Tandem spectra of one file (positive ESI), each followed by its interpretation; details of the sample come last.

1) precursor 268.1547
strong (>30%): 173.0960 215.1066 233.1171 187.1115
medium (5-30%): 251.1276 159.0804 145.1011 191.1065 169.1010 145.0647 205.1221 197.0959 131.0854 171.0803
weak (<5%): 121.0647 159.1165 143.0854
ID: C14H22NO4+; most likely C14H18O4 as [M+NH4]+. No structure assigned. Estimated probability 0.99. Elutes at 6.7 min.
Peak assignments: 251.1276: C14H19O4+ (loss of NH3); 233.1171: C14H17O3+ (loss of H2O + NH3); 215.1066: C14H15O2+ (loss of 2 H2O + NH3); 205.1221: C13H17O2+ (loss of CH5NO2); 197.0959: C14H13O+ (loss of H9NO3); 191.1065: C12H15O2+ (loss of C2H7NO2); 187.1115: C13H15O+ (loss of CH7NO3); 173.0960: C12H13O+ (loss of C2H9NO3); 171.0803: C12H11O+ (loss of C2H11NO3); 169.1010: C13H13+ (loss of CH9NO4); 159.1165: C12H15+; 159.0804: C11H11O+; 145.1011: C11H13+; 145.0647: C10H9O+; 143.0854: C11H11+; 131.0854: C10H11+; 121.0647: C8H9O+

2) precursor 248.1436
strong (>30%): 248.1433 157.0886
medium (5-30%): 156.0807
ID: C18H18N+; most likely C18H17N as [M+H]+. No structure assigned. Estimated probability 0.97. Elutes at 6.6 min.
Peak assignments: 248.1433: C18H18N+ precursor; 157.0886: C11H11N+•; 156.0807: C11H10N+ (loss of C7H8)

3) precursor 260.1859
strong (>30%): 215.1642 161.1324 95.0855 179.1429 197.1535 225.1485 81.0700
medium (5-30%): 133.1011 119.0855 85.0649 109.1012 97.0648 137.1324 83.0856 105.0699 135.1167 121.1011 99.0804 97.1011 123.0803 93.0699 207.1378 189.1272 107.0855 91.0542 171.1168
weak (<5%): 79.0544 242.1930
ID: Composition C13H26NO4+; not identified further. Estimated probability 0.99. Elutes at 6.5 min.
Peak assignments: 225.1485: C13H21O3+ (loss of H2O + NH3); 215.1642: C12H23O3+ (loss of CH3NO); 207.1378: C13H19O2+ (loss of 2 H2O + NH3); 197.1535: C12H21O2+ (loss of CH5NO2); 189.1272: C13H17O+ (loss of H9NO3); 179.1429: C12H19O+ (loss of CH7NO3); 171.1168: C13H15+ (loss of H11NO4); 161.1324: C12H17+ (loss of CH9NO4); 137.1324: C10H17+; 135.1167: C10H15+; 133.1011: C10H13+; 123.0803: C8H11O+; 119.0855: C9H11+; 109.1012: C8H13+; 107.0855: C8H11+; 105.0699: C8H9+; 99.0804: C6H11O+; 97.1011: C7H13+; 97.0648: C6H9O+; 95.0855: C7H11+; 93.0699: C7H9+; 91.0542: C7H7+; 85.0649: C5H9O+; 83.0856: C6H11+; 81.0700: C6H9+; 79.0544: C6H7+

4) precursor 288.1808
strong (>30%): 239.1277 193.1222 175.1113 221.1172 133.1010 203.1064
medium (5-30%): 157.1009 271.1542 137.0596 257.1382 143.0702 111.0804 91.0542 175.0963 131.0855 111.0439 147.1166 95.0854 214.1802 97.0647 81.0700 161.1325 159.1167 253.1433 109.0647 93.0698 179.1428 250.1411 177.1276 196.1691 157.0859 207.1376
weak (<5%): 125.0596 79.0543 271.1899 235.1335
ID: Composition C14H26NO5+; not identified further. Estimated probability 1.00. Elutes at 6.7 min.
Peak assignments: 271.1542: C14H23O5+ (loss of NH3); 257.1382: C13H21O5+ (loss of CH5N); 253.1433: C14H21O4+ (loss of H2O + NH3); 239.1277: C13H19O4+ (loss of CH7NO); 235.1335: C14H19O3+ (loss of 2 H2O + NH3); 221.1172: C13H17O3+ (loss of CH9NO2); 214.1802: C12H24NO2+ (loss of C2H2O3); 207.1376: C13H19O2+ (loss of CH7NO3); 203.1064: C13H15O2+ (loss of CH11NO3); 196.1691: C12H22NO+ (loss of C2H4O4); 193.1222: C12H17O2+ (loss of C2H9NO3); 179.1428: C12H19O+; 177.1276: C12H17O+; 175.1113: C12H15O+; 175.0963: C8H15O4+; 161.1325: C12H17+; 159.1167: C12H15+; 157.1009: C12H13+; 157.0859: C8H13O3+; 147.1166: C11H15+; 143.0702: C7H11O3+; 137.0596: C8H9O2+; 133.1010: C10H13+; 131.0855: C10H11+; 125.0596: C7H9O2+; 111.0804: C7H11O+; 111.0439: C6H7O2+; 109.0647: C7H9O+; 97.0647: C6H9O+; 95.0854: C7H11+; 93.0698: C7H9+; 91.0542: C7H7+; 81.0700: C6H9+; 79.0543: C6H7+

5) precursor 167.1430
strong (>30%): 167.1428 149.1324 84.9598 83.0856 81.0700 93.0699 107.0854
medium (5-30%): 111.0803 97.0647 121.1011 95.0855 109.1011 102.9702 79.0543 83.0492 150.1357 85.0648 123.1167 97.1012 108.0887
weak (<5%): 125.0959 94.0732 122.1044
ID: Composition C11H19O+; not identified further. Possibly formed in the source. Estimated probability 1.00. Elutes at 6.6 min.
Peak assignments: 167.1428: C11H19O+ precursor; 149.1324: C11H17+ (loss of H2O); 125.0959: C8H13O+ (loss of C3H6); 123.1167: C9H15+ (loss of C2H4O); 111.0803: C7H11O+ (loss of C4H8); 109.1011: C8H13+ (loss of C3H6O); 107.0854: C8H11+ (loss of C3H8O); 97.1012: C7H13+ (loss of C4H6O); 97.0647: C6H9O+ (loss of C5H10); 95.0855: C7H11+ (loss of C4H8O); 93.0699: C7H9+ (loss of C4H10O); 85.0648: C5H9O+ (loss of C6H10); 83.0856: C6H11+ (loss of C5H8O); 83.0492: C5H7O+ (loss of C6H12); 81.0700: C6H9+ (loss of C5H10O); 79.0543: C6H7+ (loss of C5H12O)

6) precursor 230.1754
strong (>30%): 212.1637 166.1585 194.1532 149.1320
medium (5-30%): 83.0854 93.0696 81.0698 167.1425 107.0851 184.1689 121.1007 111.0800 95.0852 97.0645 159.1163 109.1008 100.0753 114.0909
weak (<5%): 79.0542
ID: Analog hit: Dodecanedioic acid | O=C(O)CCCCCCCCCCC(=O)O | [M+H]+ | delta -0.9840 | +HN -O. So [M+H]+ of C12H23NO3. The link is tentative. Elutes at 6.6 min.
Peak assignments: 212.1637: C12H22NO2+ (loss of H2O); 194.1532: C12H20NO+ (loss of 2 H2O); 184.1689: C11H22NO+ (loss of CH2O2); 167.1425: C11H19O+ (loss of CH5NO2); 166.1585: C11H20N+ (loss of CH2O2 + H2O); 159.1163: C12H15+ (loss of H9NO3); 149.1320: C11H17+ (loss of CH7NO3); 114.0909: C6H12NO+; 111.0800: C7H11O+; 109.1008: C8H13+; 107.0851: C8H11+; 100.0753: C5H10NO+; 97.0645: C6H9O+; 95.0852: C7H11+; 93.0696: C7H9+; 83.0854: C6H11+; 81.0698: C6H9+; 79.0542: C6H7+

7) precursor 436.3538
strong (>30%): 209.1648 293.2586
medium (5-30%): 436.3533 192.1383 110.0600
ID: Tentative composition C25H46N3O3+. Estimated probability 0.78. Elutes at 6.5 min.
Peak assignments: 436.3533: C25H46N3O3+ precursor; 293.2586: C18H33N2O+; 209.1648: C12H21N2O+; 192.1383: C12H18NO+; 110.0600: C6H8NO+

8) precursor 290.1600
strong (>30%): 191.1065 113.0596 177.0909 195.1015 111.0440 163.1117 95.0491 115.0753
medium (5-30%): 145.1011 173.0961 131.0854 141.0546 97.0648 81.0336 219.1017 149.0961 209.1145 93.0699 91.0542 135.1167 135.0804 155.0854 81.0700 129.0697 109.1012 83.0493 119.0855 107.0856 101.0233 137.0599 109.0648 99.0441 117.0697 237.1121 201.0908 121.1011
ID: C13H24NO6+; most likely C13H20O6 as [M+NH4]+. No structure assigned. Estimated probability 0.98. Elutes at 6.5 min.
Peak assignments: 237.1121: C13H17O4+ (loss of 2 H2O + NH3); 219.1017: C13H15O3+ (loss of H9NO3); 201.0908: C13H13O2+ (loss of H11NO4); 195.1015: C11H15O3+ (loss of C2H9NO3); 191.1065: C12H15O2+ (loss of CH9NO4); 177.0909: C11H13O2+; 173.0961: C12H13O+; 163.1117: C11H15O+; 155.0854: C12H11+; 149.0961: C10H13O+; 145.1011: C11H13+; 141.0546: C7H9O3+; 137.0599: C8H9O2+; 135.1167: C10H15+; 135.0804: C9H11O+; 131.0854: C10H11+; 129.0697: C10H9+; 119.0855: C9H11+; 117.0697: C9H9+; 115.0753: C6H11O2+; 113.0596: C6H9O2+; 111.0440: C6H7O2+; 109.1012: C8H13+; 109.0648: C7H9O+; 107.0856: C8H11+; 101.0233: C4H5O3+; 99.0441: C5H7O2+; 97.0648: C6H9O+; 95.0491: C6H7O+; 93.0699: C7H9+; 91.0542: C7H7+; 83.0493: C5H7O+; 81.0700: C6H9+; 81.0336: C5H5O+

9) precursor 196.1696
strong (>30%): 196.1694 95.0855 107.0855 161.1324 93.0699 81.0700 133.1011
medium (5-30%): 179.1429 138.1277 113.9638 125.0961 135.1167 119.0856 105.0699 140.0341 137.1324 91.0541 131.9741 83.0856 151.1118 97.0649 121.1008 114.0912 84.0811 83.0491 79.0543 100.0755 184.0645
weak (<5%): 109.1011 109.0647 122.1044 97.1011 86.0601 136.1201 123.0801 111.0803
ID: Composition C12H22NO+; not identified further. Estimated probability 0.99. Elutes at 6.7 min.
Peak assignments: 196.1694: C12H22NO+ precursor; 179.1429: C12H19O+ (loss of NH3); 161.1324: C12H17+ (loss of H2O + NH3); 151.1118: C10H15O+ (loss of C2H7N); 138.1277: C9H16N+ (loss of C3H6O); 137.1324: C10H17+ (loss of C2H5NO); 135.1167: C10H15+ (loss of C2H7NO); 133.1011: C10H13+ (loss of C2H9NO); 125.0961: C8H13O+ (loss of C4H9N); 123.0801: C8H11O+ (loss of C4H11N); 119.0856: C9H11+ (loss of C3H11NO); 114.0912: C6H12NO+ (loss of C6H10); 111.0803: C7H11O+ (loss of C5H11N); 109.1011: C8H13+ (loss of C4H9NO); 109.0647: C7H9O+ (loss of C5H13N); 107.0855: C8H11+ (loss of C4H11NO); 105.0699: C8H9+ (loss of C4H13NO); 100.0755: C5H10NO+ (loss of C7H12); 97.1011: C7H13+ (loss of C5H9NO); 97.0649: C6H9O+ (loss of C6H13N); 95.0855: C7H11+; 93.0699: C7H9+; 91.0541: C7H7+; 86.0601: C4H8NO+; 84.0811: C5H10N+; 83.0856: C6H11+; 83.0491: C5H7O+; 81.0700: C6H9+; 79.0543: C6H7+

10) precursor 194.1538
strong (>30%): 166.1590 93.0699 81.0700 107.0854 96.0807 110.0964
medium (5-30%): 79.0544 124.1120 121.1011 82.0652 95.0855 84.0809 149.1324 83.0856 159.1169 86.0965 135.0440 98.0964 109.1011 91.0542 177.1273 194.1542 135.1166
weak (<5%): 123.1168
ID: Composition C12H20NO+; not identified further. Estimated probability 1.00. Possibly an in-source product of scan 6. Elutes at 6.6 min.
Peak assignments: 194.1542: C12H20NO+ precursor; 177.1273: C12H17O+ (loss of NH3); 166.1590: C11H20N+ (loss of CO); 159.1169: C12H15+ (loss of H2O + NH3); 149.1324: C11H17+ (loss of CH3NO); 135.1166: C10H15+ (loss of C2H5NO); 124.1120: C8H14N+ (loss of C4H6O); 123.1168: C9H15+ (loss of C3H5NO); 110.0964: C7H12N+ (loss of C5H8O); 109.1011: C8H13+ (loss of C4H7NO); 107.0854: C8H11+ (loss of C4H9NO); 98.0964: C6H12N+ (loss of C6H8O); 96.0807: C6H10N+ (loss of C6H10O); 95.0855: C7H11+ (loss of C5H9NO); 93.0699: C7H9+; 91.0542: C7H7+; 86.0965: C5H12N+; 84.0809: C5H10N+; 83.0856: C6H11+; 82.0652: C5H8N+; 81.0700: C6H9+; 79.0544: C6H7+

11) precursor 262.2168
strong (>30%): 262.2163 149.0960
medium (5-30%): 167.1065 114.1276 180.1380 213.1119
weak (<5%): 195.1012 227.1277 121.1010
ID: Composition C17H28NO+; not identified further. Estimated probability 0.96. Elutes at 6.6 min.
Peak assignments: 262.2163: C17H28NO+ precursor; 180.1380: C11H18NO+ (loss of C6H10); 149.0960: C10H13O+; 114.1276: C7H16N+

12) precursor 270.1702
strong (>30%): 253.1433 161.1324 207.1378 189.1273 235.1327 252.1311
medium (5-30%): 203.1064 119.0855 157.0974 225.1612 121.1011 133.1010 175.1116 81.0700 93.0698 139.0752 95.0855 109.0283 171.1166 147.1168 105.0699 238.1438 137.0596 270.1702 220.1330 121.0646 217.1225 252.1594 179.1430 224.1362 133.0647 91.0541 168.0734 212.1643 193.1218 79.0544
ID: Composition C14H24NO4+; not identified further. Estimated probability 1.00. Elutes at 6.6 min.
Peak assignments: 270.1702: C14H24NO4+ precursor; 253.1433: C14H21O4+ (loss of NH3); 252.1594: C14H22NO3+ (loss of H2O); 238.1438: C13H20NO3+ (loss of CH4O); 235.1327: C14H19O3+ (loss of H2O + NH3); 220.1330: C13H18NO2+ (loss of CH6O2); 217.1225: C14H17O2+ (loss of 2 H2O + NH3); 212.1643: C12H22NO2+ (loss of C2H2O2); 207.1378: C13H19O2+ (loss of CH5NO2); 203.1064: C13H15O2+ (loss of CH9NO2); 193.1218: C12H17O2+ (loss of C2H7NO2); 189.1273: C13H17O+ (loss of CH7NO3); 179.1430: C12H19O+ (loss of C2H5NO3); 175.1116: C12H15O+ (loss of C2H9NO3); 171.1166: C13H15+ (loss of CH9NO4); 161.1324: C12H17+; 147.1168: C11H15+; 139.0752: C8H11O2+; 137.0596: C8H9O2+; 133.1010: C10H13+; 133.0647: C9H9O+; 121.0646: C8H9O+; 119.0855: C9H11+; 109.0283: C6H5O2+; 105.0699: C8H9+; 95.0855: C7H11+; 93.0698: C7H9+; 91.0541: C7H7+; 81.0700: C6H9+; 79.0544: C6H7+

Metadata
Source given for the study: environmental samples
Instrument: Q Exactive
Preparation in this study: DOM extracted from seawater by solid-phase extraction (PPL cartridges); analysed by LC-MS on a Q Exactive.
Sample: material: coral reef seawater dissolved organic matter; method: Q Exactive LC-MS; extract: solid-phase extraction (PPL); setting: coral reef
Title: DOM - Curacao Coral Reef
